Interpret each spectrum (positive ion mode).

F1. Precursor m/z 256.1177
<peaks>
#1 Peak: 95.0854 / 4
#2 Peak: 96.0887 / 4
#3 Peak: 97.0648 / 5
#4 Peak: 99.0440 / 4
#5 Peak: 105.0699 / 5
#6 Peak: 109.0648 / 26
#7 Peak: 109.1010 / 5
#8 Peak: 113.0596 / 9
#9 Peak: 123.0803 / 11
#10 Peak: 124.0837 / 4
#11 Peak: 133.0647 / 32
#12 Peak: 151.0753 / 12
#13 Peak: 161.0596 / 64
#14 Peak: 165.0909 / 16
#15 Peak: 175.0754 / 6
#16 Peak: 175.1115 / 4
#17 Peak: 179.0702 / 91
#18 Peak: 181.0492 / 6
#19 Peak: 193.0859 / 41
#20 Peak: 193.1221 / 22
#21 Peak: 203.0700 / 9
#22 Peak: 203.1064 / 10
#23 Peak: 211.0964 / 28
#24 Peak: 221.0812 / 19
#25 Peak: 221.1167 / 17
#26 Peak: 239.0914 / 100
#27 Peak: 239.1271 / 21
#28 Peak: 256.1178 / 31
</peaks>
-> Ion C12H18NO5+, likely [M+NH4]+ of C12H14O5; structure open. (p = 0.95). It comes off at 350 s.
Chance of each structure for C12H14O5 [M+NH4]+: 0.40 CC12OC3OC4OC(C)(O1)C1C4C3C(C=O)C12 | 0.20 CC12OC3OC4OC5OC(C)(O1)C1C5C4C3C12 | 0.04 Swerilactone L, (rel)-, CC(=O)CC1OC(C)C(=O)C2=C1C(=O)OCC2 | 0.36 not listed
Peak formulas, by exact mass: 95.0854 C7H11+ | 97.0648 C6H9O+ | 105.0699 C8H9+ | 109.0648 C7H9O+ | 109.1010 C8H13+ | 113.0596 C6H9O2+ | 133.0647 C9H9O+ | 151.0753 C9H11O2+ | 161.0596 C10H9O2+ (C2H9NO3 lost) | 165.0909 C10H13O2+ (C2H5NO3 lost) | 175.0754 C11H11O2+ (CH7NO3 lost) | 179.0702 C10H11O3+ (C2H7NO2 lost) | 181.0492 C9H9O4+ (C3H9NO lost) | 193.0859 C11H13O3+ (CH5NO2 lost) | 203.0700 C12H11O3+ (2 H2O + NH3 lost) | 211.0964 C11H15O4+ (CH3NO lost) | 221.0812 C12H13O4+ (H2O + NH3 lost) | 239.0914 C12H15O5+ (NH3 lost) | 256.1178 C12H18NO5+ (precursor)

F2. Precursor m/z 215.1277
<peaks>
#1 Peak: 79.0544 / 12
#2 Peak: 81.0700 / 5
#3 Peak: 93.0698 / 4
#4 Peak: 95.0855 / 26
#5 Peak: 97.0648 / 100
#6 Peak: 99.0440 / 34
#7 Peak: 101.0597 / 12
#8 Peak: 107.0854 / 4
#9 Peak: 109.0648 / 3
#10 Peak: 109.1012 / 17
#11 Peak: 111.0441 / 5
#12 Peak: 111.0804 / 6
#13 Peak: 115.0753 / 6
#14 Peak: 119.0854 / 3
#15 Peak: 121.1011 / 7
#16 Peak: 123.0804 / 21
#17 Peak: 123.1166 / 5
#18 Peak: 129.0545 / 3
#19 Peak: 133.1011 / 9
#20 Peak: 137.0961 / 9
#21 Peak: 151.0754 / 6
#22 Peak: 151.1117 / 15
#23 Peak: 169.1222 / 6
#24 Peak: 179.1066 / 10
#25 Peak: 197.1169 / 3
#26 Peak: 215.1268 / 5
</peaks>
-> Composition C11H19O4+; not identified further. (p = 1.00). It comes off at 350 s.
Peak formulas, by exact mass: 79.0544 C6H7+ | 81.0700 C6H9+ | 95.0855 C7H11+ | 97.0648 C6H9O+ | 99.0440 C5H7O2+ | 101.0597 C5H9O2+ | 109.1012 C8H13+ | 111.0441 C6H7O2+ | 111.0804 C7H11O+ | 115.0753 C6H11O2+ | 151.0754 C9H11O2+ (C2H8O2 lost) | 151.1117 C10H15O+ (CH2O2 + H2O lost) | 169.1222 C10H17O2+ (CH2O2 lost) | 179.1066 C11H15O2+ (2 H2O lost) | 215.1268 C11H19O4+ (precursor)

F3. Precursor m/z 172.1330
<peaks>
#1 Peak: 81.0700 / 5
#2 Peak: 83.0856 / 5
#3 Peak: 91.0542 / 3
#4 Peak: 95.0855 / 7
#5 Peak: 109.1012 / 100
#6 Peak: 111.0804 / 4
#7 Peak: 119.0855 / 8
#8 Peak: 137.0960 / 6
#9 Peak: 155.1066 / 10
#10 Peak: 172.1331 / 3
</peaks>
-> Ion C9H18NO2+, likely [M+NH4]+ of C9H14O2; structure open. (p = 0.83). It comes off at 352 s.
Peak formulas, by exact mass: 81.0700 C6H9+ (C3H9NO2 lost) | 83.0856 C6H11+ (C3H7NO2 lost) | 95.0855 C7H11+ (C2H7NO2 lost) | 109.1012 C8H13+ (CH5NO2 lost) | 111.0804 C7H11O+ (C2H7NO lost) | 119.0855 C9H11+ (2 H2O + NH3 lost) | 155.1066 C9H15O2+ (NH3 lost) | 172.1331 C9H18NO2+ (precursor)

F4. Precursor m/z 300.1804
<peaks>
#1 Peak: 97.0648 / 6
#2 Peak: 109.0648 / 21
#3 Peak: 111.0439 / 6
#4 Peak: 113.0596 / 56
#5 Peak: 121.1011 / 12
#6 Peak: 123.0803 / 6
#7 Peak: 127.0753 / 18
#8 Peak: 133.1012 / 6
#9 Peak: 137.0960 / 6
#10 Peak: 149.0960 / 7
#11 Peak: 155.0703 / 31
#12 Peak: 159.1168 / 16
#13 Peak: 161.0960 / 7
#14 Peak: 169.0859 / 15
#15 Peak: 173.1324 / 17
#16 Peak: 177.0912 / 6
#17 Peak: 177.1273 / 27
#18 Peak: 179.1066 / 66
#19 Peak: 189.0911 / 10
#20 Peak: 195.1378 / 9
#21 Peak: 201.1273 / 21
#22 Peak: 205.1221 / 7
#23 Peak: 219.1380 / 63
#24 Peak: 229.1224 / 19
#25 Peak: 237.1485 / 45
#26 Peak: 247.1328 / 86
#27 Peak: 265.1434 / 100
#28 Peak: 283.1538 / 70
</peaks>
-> Ion C15H26NO5+, likely [M+NH4]+ of C15H22O5; structure open. (p = 0.99). It comes off at 354 s.
Peak formulas, by exact mass: 97.0648 C6H9O+ | 109.0648 C7H9O+ | 111.0439 C6H7O2+ | 113.0596 C6H9O2+ | 127.0753 C7H11O2+ | 149.0960 C10H13O+ | 155.0703 C8H11O3+ | 159.1168 C12H15+ | 161.0960 C11H13O+ | 169.0859 C9H13O3+ | 173.1324 C13H17+ | 177.1273 C12H17O+ | 179.1066 C11H15O2+ | 189.0911 C12H13O2+ | 195.1378 C12H19O2+ | 201.1273 C14H17O+ (CH9NO4 lost) | 205.1221 C13H17O2+ (C2H9NO3 lost) | 219.1380 C14H19O2+ (CH7NO3 lost) | 229.1224 C15H17O2+ (H9NO3 lost) | 237.1485 C14H21O3+ (CH5NO2 lost) | 247.1328 C15H19O3+ (2 H2O + NH3 lost) | 265.1434 C15H21O4+ (H2O + NH3 lost) | 283.1538 C15H23O5+ (NH3 lost)

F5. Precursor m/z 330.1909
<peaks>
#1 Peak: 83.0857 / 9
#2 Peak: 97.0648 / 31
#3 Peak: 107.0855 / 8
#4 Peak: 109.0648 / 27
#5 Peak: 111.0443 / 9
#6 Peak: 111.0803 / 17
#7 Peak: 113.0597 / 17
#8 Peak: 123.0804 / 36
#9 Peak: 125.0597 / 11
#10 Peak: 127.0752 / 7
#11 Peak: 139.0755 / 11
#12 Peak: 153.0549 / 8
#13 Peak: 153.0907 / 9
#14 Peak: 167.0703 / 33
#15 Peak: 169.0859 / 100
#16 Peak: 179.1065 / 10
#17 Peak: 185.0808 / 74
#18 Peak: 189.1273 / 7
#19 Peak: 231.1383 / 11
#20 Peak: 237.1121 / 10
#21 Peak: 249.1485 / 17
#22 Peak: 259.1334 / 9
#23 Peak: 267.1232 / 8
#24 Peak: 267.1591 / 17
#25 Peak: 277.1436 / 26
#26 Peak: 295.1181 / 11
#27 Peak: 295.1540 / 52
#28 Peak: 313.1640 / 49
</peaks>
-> Ion C16H28NO6+, likely [M+NH4]+ of C16H24O6; structure open. (p = 0.97). It comes off at 355 s.
Peak formulas, by exact mass: 83.0857 C6H11+ | 97.0648 C6H9O+ | 107.0855 C8H11+ | 109.0648 C7H9O+ | 111.0443 C6H7O2+ | 111.0803 C7H11O+ | 113.0597 C6H9O2+ | 125.0597 C7H9O2+ | 127.0752 C7H11O2+ | 139.0755 C8H11O2+ | 153.0549 C8H9O3+ | 153.0907 C9H13O2+ | 167.0703 C9H11O3+ | 169.0859 C9H13O3+ | 179.1065 C11H15O2+ | 185.0808 C9H13O4+ | 189.1273 C13H17O+ | 231.1383 C15H19O2+ (CH9NO4 lost) | 237.1121 C13H17O4+ (C3H11NO2 lost) | 249.1485 C15H21O3+ (CH7NO3 lost) | 259.1334 C16H19O3+ (H9NO3 lost) | 267.1232 C14H19O5+ (C2H9NO lost) | 267.1591 C15H23O4+ (CH5NO2 lost) | 277.1436 C16H21O4+ (2 H2O + NH3 lost) | 295.1540 C16H23O5+ (H2O + NH3 lost) | 313.1640 C16H25O6+ (NH3 lost)

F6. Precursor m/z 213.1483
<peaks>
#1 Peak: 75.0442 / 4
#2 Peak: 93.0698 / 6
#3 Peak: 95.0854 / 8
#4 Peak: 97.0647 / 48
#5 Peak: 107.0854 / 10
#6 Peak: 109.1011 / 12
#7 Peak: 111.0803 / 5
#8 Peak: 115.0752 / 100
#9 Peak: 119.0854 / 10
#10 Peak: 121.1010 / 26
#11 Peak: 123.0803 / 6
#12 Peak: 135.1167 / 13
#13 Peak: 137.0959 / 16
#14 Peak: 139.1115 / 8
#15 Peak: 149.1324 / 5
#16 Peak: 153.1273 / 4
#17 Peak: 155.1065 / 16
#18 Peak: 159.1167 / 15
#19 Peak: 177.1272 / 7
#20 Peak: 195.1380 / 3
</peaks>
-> Composition C12H21O3+; not identified further. (p = 1.00). It comes off at 357 s.
Peak formulas, by exact mass: 75.0442 C3H7O2+ | 93.0698 C7H9+ | 95.0854 C7H11+ | 97.0647 C6H9O+ | 107.0854 C8H11+ | 109.1011 C8H13+ | 111.0803 C7H11O+ | 115.0752 C6H11O2+ (C6H10O lost) | 119.0854 C9H11+ (C3H10O3 lost) | 135.1167 C10H15+ (C2H6O3 lost) | 139.1115 C9H15O+ (C3H6O2 lost) | 149.1324 C11H17+ (CH2O2 + H2O lost) | 153.1273 C10H17O+ (C2H4O2 lost) | 155.1065 C9H15O2+ (C3H6O lost) | 159.1167 C12H15+ (3 H2O lost) | 177.1272 C12H17O+ (2 H2O lost)

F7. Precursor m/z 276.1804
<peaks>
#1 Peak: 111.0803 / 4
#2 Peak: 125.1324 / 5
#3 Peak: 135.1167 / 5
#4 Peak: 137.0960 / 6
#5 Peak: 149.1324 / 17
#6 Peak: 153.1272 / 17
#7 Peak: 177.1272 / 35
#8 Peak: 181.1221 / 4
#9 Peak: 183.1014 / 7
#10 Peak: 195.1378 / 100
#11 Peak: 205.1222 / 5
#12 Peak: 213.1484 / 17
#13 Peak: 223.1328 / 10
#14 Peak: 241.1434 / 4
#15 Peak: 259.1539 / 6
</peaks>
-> Ion C13H26NO5+, likely [M+NH4]+ of C13H22O5; structure open. (p = 0.98). It comes off at 358 s.
Peak formulas, by exact mass: 111.0803 C7H11O+ | 125.1324 C9H17+ | 135.1167 C10H15+ | 149.1324 C11H17+ | 153.1272 C10H17O+ | 177.1272 C12H17O+ (CH9NO4 lost) | 181.1221 C11H17O2+ (C2H9NO3 lost) | 183.1014 C10H15O3+ (C3H11NO2 lost) | 195.1378 C12H19O2+ (CH7NO3 lost) | 205.1222 C13H17O2+ (H9NO3 lost) | 213.1484 C12H21O3+ (CH5NO2 lost) | 223.1328 C13H19O3+ (2 H2O + NH3 lost) | 241.1434 C13H21O4+ (H2O + NH3 lost) | 259.1539 C13H23O5+ (NH3 lost)

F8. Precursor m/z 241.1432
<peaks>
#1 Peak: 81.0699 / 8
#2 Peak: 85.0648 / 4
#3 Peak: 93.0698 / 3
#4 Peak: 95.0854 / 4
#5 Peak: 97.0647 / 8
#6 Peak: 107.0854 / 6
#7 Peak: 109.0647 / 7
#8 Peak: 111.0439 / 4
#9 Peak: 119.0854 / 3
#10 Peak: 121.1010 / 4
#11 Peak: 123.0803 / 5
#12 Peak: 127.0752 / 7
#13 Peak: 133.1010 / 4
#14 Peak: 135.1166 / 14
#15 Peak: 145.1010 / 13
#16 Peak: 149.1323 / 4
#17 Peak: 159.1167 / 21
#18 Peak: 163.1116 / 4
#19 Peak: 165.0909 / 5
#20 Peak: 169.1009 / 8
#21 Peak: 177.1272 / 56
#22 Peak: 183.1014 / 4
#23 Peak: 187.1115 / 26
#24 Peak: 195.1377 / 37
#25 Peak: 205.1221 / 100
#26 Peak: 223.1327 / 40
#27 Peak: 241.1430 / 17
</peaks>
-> Composition C13H21O4+; not identified further. (p = 1.00). It comes off at 359 s.
Peak formulas, by exact mass: 81.0699 C6H9+ | 97.0647 C6H9O+ | 107.0854 C8H11+ | 109.0647 C7H9O+ | 127.0752 C7H11O2+ | 135.1166 C10H15+ | 145.1010 C11H13+ (C2H8O4 lost) | 159.1167 C12H15+ (CH6O4 lost) | 165.0909 C10H13O2+ (C3H8O2 lost) | 169.1009 C13H13+ (H8O4 lost) | 177.1272 C12H17O+ (CH2O2 + H2O lost) | 187.1115 C13H15O+ (3 H2O lost) | 195.1377 C12H19O2+ (CH2O2 lost) | 205.1221 C13H17O2+ (2 H2O lost) | 223.1327 C13H19O3+ (H2O lost) | 241.1430 C13H21O4+ (precursor)

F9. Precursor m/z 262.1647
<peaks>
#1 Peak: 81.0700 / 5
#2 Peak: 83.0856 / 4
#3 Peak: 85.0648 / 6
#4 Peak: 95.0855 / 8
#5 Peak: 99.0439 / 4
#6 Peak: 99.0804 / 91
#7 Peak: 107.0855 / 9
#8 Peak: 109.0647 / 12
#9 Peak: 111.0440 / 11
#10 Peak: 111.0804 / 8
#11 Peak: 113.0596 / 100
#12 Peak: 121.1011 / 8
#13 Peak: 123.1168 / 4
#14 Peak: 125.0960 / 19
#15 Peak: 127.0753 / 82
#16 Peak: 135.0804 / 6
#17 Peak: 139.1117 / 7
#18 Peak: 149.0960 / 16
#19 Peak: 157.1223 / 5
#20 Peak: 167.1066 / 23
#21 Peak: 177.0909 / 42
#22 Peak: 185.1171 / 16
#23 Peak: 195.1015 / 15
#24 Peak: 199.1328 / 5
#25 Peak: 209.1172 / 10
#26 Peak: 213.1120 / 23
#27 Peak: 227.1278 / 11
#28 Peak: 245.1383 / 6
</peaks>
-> Ion C12H24NO5+, likely [M+NH4]+ of C12H20O5; structure open. (p = 0.91). It comes off at 359 s.
Peak formulas, by exact mass: 81.0700 C6H9+ | 85.0648 C5H9O+ | 95.0855 C7H11+ | 99.0804 C6H11O+ | 107.0855 C8H11+ | 109.0647 C7H9O+ | 111.0440 C6H7O2+ | 111.0804 C7H11O+ | 113.0596 C6H9O2+ | 125.0960 C8H13O+ | 127.0753 C7H11O2+ | 135.0804 C9H11O+ | 139.1117 C9H15O+ | 149.0960 C10H13O+ | 157.1223 C9H17O2+ | 167.1066 C10H15O2+ (C2H9NO3 lost) | 177.0909 C11H13O2+ (CH11NO3 lost) | 185.1171 C10H17O3+ (C2H7NO2 lost) | 195.1015 C11H15O3+ (CH9NO2 lost) | 199.1328 C11H19O3+ (CH5NO2 lost) | 209.1172 C12H17O3+ (2 H2O + NH3 lost) | 213.1120 C11H17O4+ (CH7NO lost) | 227.1278 C12H19O4+ (H2O + NH3 lost) | 245.1383 C12H21O5+ (NH3 lost)

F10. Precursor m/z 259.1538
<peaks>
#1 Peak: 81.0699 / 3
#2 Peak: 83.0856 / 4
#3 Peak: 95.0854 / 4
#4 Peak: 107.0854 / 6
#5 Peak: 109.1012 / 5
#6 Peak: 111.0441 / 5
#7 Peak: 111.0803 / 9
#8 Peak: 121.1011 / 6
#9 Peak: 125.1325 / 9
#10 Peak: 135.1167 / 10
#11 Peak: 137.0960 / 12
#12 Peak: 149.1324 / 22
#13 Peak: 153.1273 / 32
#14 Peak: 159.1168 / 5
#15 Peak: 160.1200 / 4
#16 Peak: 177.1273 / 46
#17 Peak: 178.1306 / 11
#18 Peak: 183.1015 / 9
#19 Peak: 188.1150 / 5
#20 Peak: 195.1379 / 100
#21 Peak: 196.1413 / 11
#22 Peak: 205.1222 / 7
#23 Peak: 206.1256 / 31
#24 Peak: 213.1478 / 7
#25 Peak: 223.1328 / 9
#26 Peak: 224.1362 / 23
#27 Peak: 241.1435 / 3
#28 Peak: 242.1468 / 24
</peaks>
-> Ion C13H23O5+, likely [M+H]+ of C13H22O5; structure open. (p = 0.99). It comes off at 359 s.
Peak formulas, by exact mass: 83.0856 C6H11+ | 107.0854 C8H11+ | 109.1012 C8H13+ | 111.0441 C6H7O2+ | 111.0803 C7H11O+ | 125.1325 C9H17+ | 135.1167 C10H15+ | 149.1324 C11H17+ | 153.1273 C10H17O+ | 159.1168 C12H15+ | 177.1273 C12H17O+ (CH6O4 lost) | 183.1015 C10H15O3+ (C3H8O2 lost) | 195.1379 C12H19O2+ (CH2O2 + H2O lost) | 205.1222 C13H17O2+ (3 H2O lost) | 213.1478 C12H21O3+ (CH2O2 lost) | 223.1328 C13H19O3+ (2 H2O lost)

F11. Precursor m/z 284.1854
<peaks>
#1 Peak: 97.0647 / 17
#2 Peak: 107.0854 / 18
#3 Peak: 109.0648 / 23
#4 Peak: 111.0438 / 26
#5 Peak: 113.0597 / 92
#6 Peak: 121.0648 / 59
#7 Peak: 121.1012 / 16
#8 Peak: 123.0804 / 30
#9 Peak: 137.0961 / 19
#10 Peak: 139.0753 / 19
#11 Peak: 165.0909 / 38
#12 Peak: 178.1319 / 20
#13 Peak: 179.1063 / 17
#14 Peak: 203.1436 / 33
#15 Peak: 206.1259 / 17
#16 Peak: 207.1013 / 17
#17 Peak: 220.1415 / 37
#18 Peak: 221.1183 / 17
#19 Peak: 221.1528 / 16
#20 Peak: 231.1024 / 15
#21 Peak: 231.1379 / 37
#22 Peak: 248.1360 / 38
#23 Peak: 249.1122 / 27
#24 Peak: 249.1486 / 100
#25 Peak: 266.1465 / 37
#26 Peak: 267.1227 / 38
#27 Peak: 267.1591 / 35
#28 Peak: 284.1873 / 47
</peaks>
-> Ion C15H26NO4+, likely [M+NH4]+ of C15H22O4; structure open. (p = 0.97). It comes off at 359 s.
Peak formulas, by exact mass: 97.0647 C6H9O+ | 107.0854 C8H11+ | 109.0648 C7H9O+ | 111.0438 C6H7O2+ | 113.0597 C6H9O2+ | 121.0648 C8H9O+ | 139.0753 C8H11O2+ | 165.0909 C10H13O2+ | 179.1063 C11H15O2+ | 203.1436 C14H19O+ (CH7NO3 lost) | 207.1013 C12H15O3+ (C3H11NO lost) | 221.1528 C14H21O2+ (CH5NO2 lost) | 231.1379 C15H19O2+ (2 H2O + NH3 lost) | 249.1486 C15H21O3+ (H2O + NH3 lost) | 267.1591 C15H23O4+ (NH3 lost) | 284.1873 C15H26NO4+ (precursor)

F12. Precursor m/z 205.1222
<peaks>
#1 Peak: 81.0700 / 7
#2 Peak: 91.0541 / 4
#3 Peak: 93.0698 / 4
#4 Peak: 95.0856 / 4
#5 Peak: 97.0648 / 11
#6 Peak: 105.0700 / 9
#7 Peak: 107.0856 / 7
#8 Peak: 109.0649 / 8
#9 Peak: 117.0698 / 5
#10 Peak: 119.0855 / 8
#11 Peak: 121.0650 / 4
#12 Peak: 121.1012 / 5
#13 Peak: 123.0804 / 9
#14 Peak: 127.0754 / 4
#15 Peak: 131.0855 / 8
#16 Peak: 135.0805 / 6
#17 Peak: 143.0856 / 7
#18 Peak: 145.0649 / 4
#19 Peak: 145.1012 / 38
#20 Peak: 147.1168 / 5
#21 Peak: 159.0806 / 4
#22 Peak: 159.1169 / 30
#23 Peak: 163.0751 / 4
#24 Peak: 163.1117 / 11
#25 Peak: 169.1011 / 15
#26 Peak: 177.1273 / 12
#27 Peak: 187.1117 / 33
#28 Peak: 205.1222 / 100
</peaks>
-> Composition C13H17O2+; not identified further. (p = 1.00) Co-elutes with F8, which gives this ion as a fragment: possibly formed in the source. It comes off at 360 s.
Peak formulas, by exact mass: 81.0700 C6H9+ | 91.0541 C7H7+ | 93.0698 C7H9+ | 95.0856 C7H11+ | 97.0648 C6H9O+ | 105.0700 C8H9+ | 107.0856 C8H11+ (C5H6O2 lost) | 109.0649 C7H9O+ (C6H8O lost) | 117.0698 C9H9+ (C4H8O2 lost) | 119.0855 C9H11+ (C4H6O2 lost) | 121.0650 C8H9O+ (C5H8O lost) | 127.0754 C7H11O2+ (C6H6 lost) | 131.0855 C10H11+ (C3H6O2 lost) | 135.0805 C9H11O+ (C4H6O lost) | 143.0856 C11H11+ (C2H6O2 lost) | 145.0649 C10H9O+ (C3H8O lost) | 145.1012 C11H13+ (C2H4O2 lost) | 147.1168 C11H15+ (C2H2O2 lost) | 159.0806 C11H11O+ (C2H6O lost) | 159.1169 C12H15+ (CH2O2 lost) | 163.0751 C10H11O2+ (C3H6 lost) | 163.1117 C11H15O+ (C2H2O lost) | 169.1011 C13H13+ (2 H2O lost) | 177.1273 C12H17O+ (CO lost) | 187.1117 C13H15O+ (H2O lost) | 205.1222 C13H17O2+ (precursor)

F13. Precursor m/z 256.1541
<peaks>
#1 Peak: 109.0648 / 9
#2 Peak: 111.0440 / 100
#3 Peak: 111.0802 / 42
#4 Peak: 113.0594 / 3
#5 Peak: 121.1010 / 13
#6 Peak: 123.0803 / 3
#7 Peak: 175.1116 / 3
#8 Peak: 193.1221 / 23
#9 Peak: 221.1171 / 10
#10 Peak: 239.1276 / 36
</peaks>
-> Composition C13H22NO4+; not identified further. (p = 1.00). It comes off at 363 s.
Peak formulas, by exact mass: 109.0648 C7H9O+ | 111.0440 C6H7O2+ | 111.0802 C7H11O+ | 193.1221 C12H17O2+ (CH5NO2 lost) | 221.1171 C13H17O3+ (H2O + NH3 lost) | 239.1276 C13H19O4+ (NH3 lost)

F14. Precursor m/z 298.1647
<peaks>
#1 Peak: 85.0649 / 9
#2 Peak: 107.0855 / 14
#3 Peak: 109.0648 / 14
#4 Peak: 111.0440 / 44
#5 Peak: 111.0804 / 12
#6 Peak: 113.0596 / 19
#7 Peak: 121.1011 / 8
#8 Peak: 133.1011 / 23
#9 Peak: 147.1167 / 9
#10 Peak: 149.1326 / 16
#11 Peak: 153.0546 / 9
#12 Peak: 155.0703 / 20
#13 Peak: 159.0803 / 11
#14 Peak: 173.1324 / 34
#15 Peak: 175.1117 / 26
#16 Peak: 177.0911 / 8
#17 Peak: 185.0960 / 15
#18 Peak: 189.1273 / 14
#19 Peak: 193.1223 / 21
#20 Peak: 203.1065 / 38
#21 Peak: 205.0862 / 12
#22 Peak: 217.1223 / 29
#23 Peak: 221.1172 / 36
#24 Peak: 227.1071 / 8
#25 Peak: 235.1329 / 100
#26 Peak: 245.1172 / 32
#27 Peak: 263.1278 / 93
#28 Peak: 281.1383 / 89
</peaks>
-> Ion C15H24NO5+, likely [M+NH4]+ of C15H20O5; structure open. (p = 0.99). It comes off at 364 s.
Peak formulas, by exact mass: 85.0649 C5H9O+ | 107.0855 C8H11+ | 109.0648 C7H9O+ | 111.0440 C6H7O2+ | 111.0804 C7H11O+ | 113.0596 C6H9O2+ | 147.1167 C11H15+ | 149.1326 C11H17+ | 153.0546 C8H9O3+ | 155.0703 C8H11O3+ | 159.0803 C11H11O+ | 173.1324 C13H17+ | 175.1117 C12H15O+ | 177.0911 C11H13O2+ | 185.0960 C13H13O+ | 189.1273 C13H17O+ | 193.1223 C12H17O2+ | 203.1065 C13H15O2+ (C2H9NO3 lost) | 205.0862 C12H13O3+ (C3H11NO2 lost) | 217.1223 C14H17O2+ (CH7NO3 lost) | 221.1172 C13H17O3+ (C2H7NO2 lost) | 227.1071 C15H15O2+ (H9NO3 lost) | 235.1329 C14H19O3+ (CH5NO2 lost) | 245.1172 C15H17O3+ (2 H2O + NH3 lost) | 263.1278 C15H19O4+ (H2O + NH3 lost) | 281.1383 C15H21O5+ (NH3 lost)

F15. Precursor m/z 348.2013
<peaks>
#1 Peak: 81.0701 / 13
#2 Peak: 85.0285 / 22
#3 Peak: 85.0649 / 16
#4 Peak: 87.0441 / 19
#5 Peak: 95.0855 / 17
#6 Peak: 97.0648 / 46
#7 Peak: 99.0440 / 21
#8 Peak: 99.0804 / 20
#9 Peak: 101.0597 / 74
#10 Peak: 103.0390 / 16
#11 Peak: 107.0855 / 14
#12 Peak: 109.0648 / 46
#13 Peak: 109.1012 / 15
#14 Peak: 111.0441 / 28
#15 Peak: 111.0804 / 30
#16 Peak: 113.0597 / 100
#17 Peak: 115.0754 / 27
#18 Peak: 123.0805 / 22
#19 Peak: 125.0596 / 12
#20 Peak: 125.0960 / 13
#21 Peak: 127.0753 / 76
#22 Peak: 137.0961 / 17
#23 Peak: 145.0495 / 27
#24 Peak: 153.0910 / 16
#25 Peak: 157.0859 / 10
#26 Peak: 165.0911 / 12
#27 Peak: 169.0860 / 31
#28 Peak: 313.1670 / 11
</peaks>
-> Ion C16H30NO7+, likely [M+NH4]+ of C16H26O7; structure open. (p = 0.94). It comes off at 366 s.
Peak formulas, by exact mass: 81.0701 C6H9+ | 85.0285 C4H5O2+ | 85.0649 C5H9O+ | 87.0441 C4H7O2+ | 95.0855 C7H11+ | 97.0648 C6H9O+ | 99.0440 C5H7O2+ | 99.0804 C6H11O+ | 101.0597 C5H9O2+ | 103.0390 C4H7O3+ | 107.0855 C8H11+ | 109.0648 C7H9O+ | 109.1012 C8H13+ | 111.0441 C6H7O2+ | 111.0804 C7H11O+ | 113.0597 C6H9O2+ | 115.0754 C6H11O2+ | 125.0596 C7H9O2+ | 125.0960 C8H13O+ | 127.0753 C7H11O2+ | 145.0495 C6H9O4+ | 153.0910 C9H13O2+ | 157.0859 C8H13O3+ | 165.0911 C10H13O2+ | 169.0860 C9H13O3+

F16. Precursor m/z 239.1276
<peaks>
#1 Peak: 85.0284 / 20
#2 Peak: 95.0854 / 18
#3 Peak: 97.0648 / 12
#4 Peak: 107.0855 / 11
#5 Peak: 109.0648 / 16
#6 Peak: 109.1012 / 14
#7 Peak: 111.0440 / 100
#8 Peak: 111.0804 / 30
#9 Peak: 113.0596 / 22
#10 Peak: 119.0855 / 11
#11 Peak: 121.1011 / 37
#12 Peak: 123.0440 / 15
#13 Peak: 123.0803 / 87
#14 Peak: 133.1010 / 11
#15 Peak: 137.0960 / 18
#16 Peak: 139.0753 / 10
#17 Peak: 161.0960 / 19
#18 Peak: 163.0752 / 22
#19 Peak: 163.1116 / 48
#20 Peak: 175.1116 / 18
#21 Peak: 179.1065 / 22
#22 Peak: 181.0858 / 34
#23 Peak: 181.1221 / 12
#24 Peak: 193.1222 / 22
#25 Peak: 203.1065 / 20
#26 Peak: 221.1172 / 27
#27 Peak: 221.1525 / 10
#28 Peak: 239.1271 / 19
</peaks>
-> Ion C13H19O4+, likely [M+H]+ of C13H18O4; structure open. (p = 0.85). It comes off at 368 s.
Peak formulas, by exact mass: 85.0284 C4H5O2+ | 95.0854 C7H11+ | 97.0648 C6H9O+ | 107.0855 C8H11+ | 109.0648 C7H9O+ | 109.1012 C8H13+ | 111.0440 C6H7O2+ | 111.0804 C7H11O+ | 113.0596 C6H9O2+ | 119.0855 C9H11+ | 123.0440 C7H7O2+ | 139.0753 C8H11O2+ | 161.0960 C11H13O+ (C2H6O3 lost) | 163.0752 C10H11O2+ (C3H8O2 lost) | 163.1116 C11H15O+ (C2H4O3 lost) | 175.1116 C12H15O+ (CH2O2 + H2O lost) | 179.1065 C11H15O2+ (C2H4O2 lost) | 181.0858 C10H13O3+ (C3H6O lost) | 181.1221 C11H17O2+ (C2H2O2 lost) | 193.1222 C12H17O2+ (CH2O2 lost) | 203.1065 C13H15O2+ (2 H2O lost) | 221.1172 C13H17O3+ (H2O lost) | 239.1271 C13H19O4+ (precursor)

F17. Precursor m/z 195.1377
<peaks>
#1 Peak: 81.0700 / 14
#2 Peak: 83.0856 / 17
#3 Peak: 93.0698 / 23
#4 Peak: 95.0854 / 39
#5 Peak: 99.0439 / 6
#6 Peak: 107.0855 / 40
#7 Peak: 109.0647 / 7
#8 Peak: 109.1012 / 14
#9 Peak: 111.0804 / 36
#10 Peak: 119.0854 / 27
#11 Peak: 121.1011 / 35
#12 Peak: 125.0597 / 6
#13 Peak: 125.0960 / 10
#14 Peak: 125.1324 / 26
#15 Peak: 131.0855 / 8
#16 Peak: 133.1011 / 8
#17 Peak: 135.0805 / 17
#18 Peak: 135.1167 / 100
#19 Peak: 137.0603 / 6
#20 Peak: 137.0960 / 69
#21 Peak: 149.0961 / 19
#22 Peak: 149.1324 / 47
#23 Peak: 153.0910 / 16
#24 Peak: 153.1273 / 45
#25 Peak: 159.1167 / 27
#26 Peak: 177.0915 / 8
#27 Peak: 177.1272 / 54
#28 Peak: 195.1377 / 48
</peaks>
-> Composition C12H19O2+; not identified further. (p = 1.00). It comes off at 369 s.
Peak formulas, by exact mass: 81.0700 C6H9+ | 83.0856 C6H11+ | 93.0698 C7H9+ | 95.0854 C7H11+ | 99.0439 C5H7O2+ (C7H12 lost) | 107.0855 C8H11+ (C4H8O2 lost) | 109.0647 C7H9O+ (C5H10O lost) | 109.1012 C8H13+ (C4H6O2 lost) | 111.0804 C7H11O+ (C5H8O lost) | 119.0854 C9H11+ (C3H8O2 lost) | 125.0597 C7H9O2+ (C5H10 lost) | 125.0960 C8H13O+ (C4H6O lost) | 125.1324 C9H17+ (C3H2O2 lost) | 131.0855 C10H11+ (C2H8O2 lost) | 135.0805 C9H11O+ (C3H8O lost) | 135.1167 C10H15+ (C2H4O2 lost) | 137.0603 C8H9O2+ (C4H10 lost) | 149.0961 C10H13O+ (C2H6O lost) | 149.1324 C11H17+ (CH2O2 lost) | 153.0910 C9H13O2+ (C3H6 lost) | 153.1273 C10H17O+ (C2H2O lost) | 159.1167 C12H15+ (2 H2O lost) | 177.1272 C12H17O+ (H2O lost) | 195.1377 C12H19O2+ (precursor)

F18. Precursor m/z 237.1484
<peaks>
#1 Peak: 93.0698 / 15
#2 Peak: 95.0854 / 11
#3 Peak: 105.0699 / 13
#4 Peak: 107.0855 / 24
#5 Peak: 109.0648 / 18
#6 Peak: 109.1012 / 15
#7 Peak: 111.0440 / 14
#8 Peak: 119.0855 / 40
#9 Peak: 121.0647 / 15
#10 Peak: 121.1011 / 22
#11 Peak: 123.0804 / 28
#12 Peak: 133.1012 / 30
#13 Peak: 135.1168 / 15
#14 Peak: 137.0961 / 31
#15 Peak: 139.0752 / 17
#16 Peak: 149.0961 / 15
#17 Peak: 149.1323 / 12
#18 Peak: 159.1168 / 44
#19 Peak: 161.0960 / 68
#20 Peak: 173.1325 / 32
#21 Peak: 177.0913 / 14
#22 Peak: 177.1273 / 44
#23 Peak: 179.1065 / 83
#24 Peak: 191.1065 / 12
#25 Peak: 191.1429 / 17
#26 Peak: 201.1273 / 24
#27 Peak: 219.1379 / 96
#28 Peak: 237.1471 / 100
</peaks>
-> Composition C14H21O3+; not identified further. (p = 1.00). It comes off at 370 s.
Peak formulas, by exact mass: 93.0698 C7H9+ | 95.0854 C7H11+ | 105.0699 C8H9+ | 107.0855 C8H11+ | 109.0648 C7H9O+ | 109.1012 C8H13+ | 111.0440 C6H7O2+ | 119.0855 C9H11+ | 121.0647 C8H9O+ | 135.1168 C10H15+ | 139.0752 C8H11O2+ (C6H10O lost) | 149.0961 C10H13O+ (C4H8O2 lost) | 149.1323 C11H17+ (C3H4O3 lost) | 159.1168 C12H15+ (C2H6O3 lost) | 161.0960 C11H13O+ (C3H8O2 lost) | 173.1325 C13H17+ (CH2O2 + H2O lost) | 177.0913 C11H13O2+ (C3H8O lost) | 177.1273 C12H17O+ (C2H4O2 lost) | 179.1065 C11H15O2+ (C3H6O lost) | 191.1065 C12H15O2+ (C2H6O lost) | 191.1429 C13H19O+ (CH2O2 lost) | 201.1273 C14H17O+ (2 H2O lost) | 219.1379 C14H19O2+ (H2O lost) | 237.1471 C14H21O3+ (precursor)

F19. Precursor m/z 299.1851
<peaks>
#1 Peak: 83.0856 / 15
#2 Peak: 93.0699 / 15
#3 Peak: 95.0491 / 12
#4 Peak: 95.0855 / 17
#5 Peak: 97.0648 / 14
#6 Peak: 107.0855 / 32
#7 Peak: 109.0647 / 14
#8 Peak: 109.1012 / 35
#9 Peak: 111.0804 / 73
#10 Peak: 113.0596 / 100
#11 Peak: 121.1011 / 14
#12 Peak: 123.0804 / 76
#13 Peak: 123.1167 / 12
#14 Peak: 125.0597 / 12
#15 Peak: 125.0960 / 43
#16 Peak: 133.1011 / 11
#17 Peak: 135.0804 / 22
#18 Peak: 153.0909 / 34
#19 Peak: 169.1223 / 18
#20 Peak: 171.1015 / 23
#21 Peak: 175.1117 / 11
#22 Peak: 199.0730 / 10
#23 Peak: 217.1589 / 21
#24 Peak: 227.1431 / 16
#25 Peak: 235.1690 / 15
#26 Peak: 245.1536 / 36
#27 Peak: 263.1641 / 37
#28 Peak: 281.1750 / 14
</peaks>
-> Composition C16H27O5+; not identified further. (p = 0.99). It comes off at 372 s.
Peak formulas, by exact mass: 83.0856 C6H11+ | 93.0699 C7H9+ | 95.0491 C6H7O+ | 95.0855 C7H11+ | 97.0648 C6H9O+ | 107.0855 C8H11+ | 109.0647 C7H9O+ | 109.1012 C8H13+ | 111.0804 C7H11O+ | 113.0596 C6H9O2+ | 125.0597 C7H9O2+ | 125.0960 C8H13O+ | 135.0804 C9H11O+ | 153.0909 C9H13O2+ | 169.1223 C10H17O2+ | 171.1015 C9H15O3+ | 217.1589 C15H21O+ (CH6O4 lost) | 227.1431 C16H19O+ (H8O4 lost) | 235.1690 C15H23O2+ (CH2O2 + H2O lost) | 245.1536 C16H21O2+ (3 H2O lost) | 263.1641 C16H23O3+ (2 H2O lost) | 281.1750 C16H25O4+ (H2O lost)

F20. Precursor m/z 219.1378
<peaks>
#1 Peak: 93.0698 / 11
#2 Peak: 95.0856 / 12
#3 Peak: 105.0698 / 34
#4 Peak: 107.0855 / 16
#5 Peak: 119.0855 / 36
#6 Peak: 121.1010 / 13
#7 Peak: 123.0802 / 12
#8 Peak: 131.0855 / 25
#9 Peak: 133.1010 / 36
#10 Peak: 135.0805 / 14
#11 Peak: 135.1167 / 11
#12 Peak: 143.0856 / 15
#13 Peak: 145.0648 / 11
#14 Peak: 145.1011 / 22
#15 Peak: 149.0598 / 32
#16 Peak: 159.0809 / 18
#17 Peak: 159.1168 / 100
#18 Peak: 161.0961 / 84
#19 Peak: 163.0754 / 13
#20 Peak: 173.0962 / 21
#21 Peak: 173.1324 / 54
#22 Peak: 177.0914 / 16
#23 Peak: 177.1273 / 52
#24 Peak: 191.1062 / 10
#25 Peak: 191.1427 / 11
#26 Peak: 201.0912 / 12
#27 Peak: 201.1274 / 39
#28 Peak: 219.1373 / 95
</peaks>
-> Composition C14H19O2+; not identified further. (p = 1.00). It comes off at 375 s.
Peak formulas, by exact mass: 93.0698 C7H9+ | 95.0856 C7H11+ | 105.0698 C8H9+ | 107.0855 C8H11+ | 119.0855 C9H11+ | 131.0855 C10H11+ (C4H8O2 lost) | 135.0805 C9H11O+ (C5H8O lost) | 135.1167 C10H15+ (C4H4O2 lost) | 143.0856 C11H11+ (C3H8O2 lost) | 145.0648 C10H9O+ (C4H10O lost) | 145.1011 C11H13+ (C3H6O2 lost) | 149.0598 C9H9O2+ (C5H10 lost) | 159.0809 C11H11O+ (C3H8O lost) | 159.1168 C12H15+ (C2H4O2 lost) | 161.0961 C11H13O+ (C3H6O lost) | 163.0754 C10H11O2+ (C4H8 lost) | 173.0962 C12H13O+ (C2H6O lost) | 173.1324 C13H17+ (CH2O2 lost) | 177.0914 C11H13O2+ (C3H6 lost) | 177.1273 C12H17O+ (C2H2O lost) | 191.1062 C12H15O2+ (C2H4 lost) | 191.1427 C13H19O+ (CO lost) | 201.1274 C14H17O+ (H2O lost) | 219.1373 C14H19O2+ (precursor)

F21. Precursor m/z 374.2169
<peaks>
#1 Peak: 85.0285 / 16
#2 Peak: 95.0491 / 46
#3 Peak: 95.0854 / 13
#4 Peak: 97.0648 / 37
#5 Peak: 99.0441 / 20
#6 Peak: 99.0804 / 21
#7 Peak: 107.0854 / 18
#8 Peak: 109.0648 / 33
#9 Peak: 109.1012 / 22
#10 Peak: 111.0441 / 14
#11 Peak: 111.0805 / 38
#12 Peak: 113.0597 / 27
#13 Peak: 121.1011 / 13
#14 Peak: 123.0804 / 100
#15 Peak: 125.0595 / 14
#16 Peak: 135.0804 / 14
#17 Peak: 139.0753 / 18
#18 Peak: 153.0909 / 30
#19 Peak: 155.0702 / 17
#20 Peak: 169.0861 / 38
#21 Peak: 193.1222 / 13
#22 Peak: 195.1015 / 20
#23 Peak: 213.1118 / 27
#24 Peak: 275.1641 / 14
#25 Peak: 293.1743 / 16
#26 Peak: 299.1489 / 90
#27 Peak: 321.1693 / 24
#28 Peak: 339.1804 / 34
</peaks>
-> Ion C18H32NO7+, likely [M+NH4]+ of C18H28O7; structure open. (p = 0.97). It comes off at 380 s.
Peak formulas, by exact mass: 85.0285 C4H5O2+ | 95.0491 C6H7O+ | 95.0854 C7H11+ | 97.0648 C6H9O+ | 99.0441 C5H7O2+ | 99.0804 C6H11O+ | 107.0854 C8H11+ | 109.0648 C7H9O+ | 109.1012 C8H13+ | 111.0441 C6H7O2+ | 111.0805 C7H11O+ | 113.0597 C6H9O2+ | 125.0595 C7H9O2+ | 135.0804 C9H11O+ | 139.0753 C8H11O2+ | 153.0909 C9H13O2+ | 155.0702 C8H11O3+ | 169.0861 C9H13O3+ | 193.1222 C12H17O2+ | 195.1015 C11H15O3+ | 213.1118 C11H17O4+ | 275.1641 C17H23O3+ (CH9NO4 lost) | 293.1743 C17H25O4+ (CH7NO3 lost) | 299.1489 C15H23O6+ (C3H9NO lost) | 321.1693 C18H25O5+ (2 H2O + NH3 lost) | 339.1804 C18H27O6+ (H2O + NH3 lost)

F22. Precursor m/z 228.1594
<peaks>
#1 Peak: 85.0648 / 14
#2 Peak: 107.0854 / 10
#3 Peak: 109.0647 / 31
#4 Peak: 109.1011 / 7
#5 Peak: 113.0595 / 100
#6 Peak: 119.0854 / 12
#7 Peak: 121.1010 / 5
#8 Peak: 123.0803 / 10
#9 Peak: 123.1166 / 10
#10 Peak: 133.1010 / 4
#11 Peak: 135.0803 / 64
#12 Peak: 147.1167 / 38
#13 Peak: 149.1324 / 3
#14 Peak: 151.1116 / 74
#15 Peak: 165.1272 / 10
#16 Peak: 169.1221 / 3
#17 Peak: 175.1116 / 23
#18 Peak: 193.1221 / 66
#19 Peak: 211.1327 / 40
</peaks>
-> Composition C12H22NO3+; not identified further. (p = 1.00). It comes off at 384 s.
Peak formulas, by exact mass: 85.0648 C5H9O+ | 107.0854 C8H11+ | 109.0647 C7H9O+ | 109.1011 C8H13+ | 113.0595 C6H9O2+ | 119.0854 C9H11+ | 135.0803 C9H11O+ (C3H11NO2 lost) | 147.1167 C11H15+ (CH7NO3 lost) | 151.1116 C10H15O+ (C2H7NO2 lost) | 165.1272 C11H17O+ (CH5NO2 lost) | 175.1116 C12H15O+ (2 H2O + NH3 lost) | 193.1221 C12H17O2+ (H2O + NH3 lost) | 211.1327 C12H19O3+ (NH3 lost)

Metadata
Source given for the study: environmental samples
MS platform: Q Exactive
This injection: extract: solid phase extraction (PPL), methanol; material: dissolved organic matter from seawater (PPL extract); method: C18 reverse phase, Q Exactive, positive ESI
Title: Lab ETNP 2017 and 2018
Keywords: DOM, marine metabolomes
MassIVE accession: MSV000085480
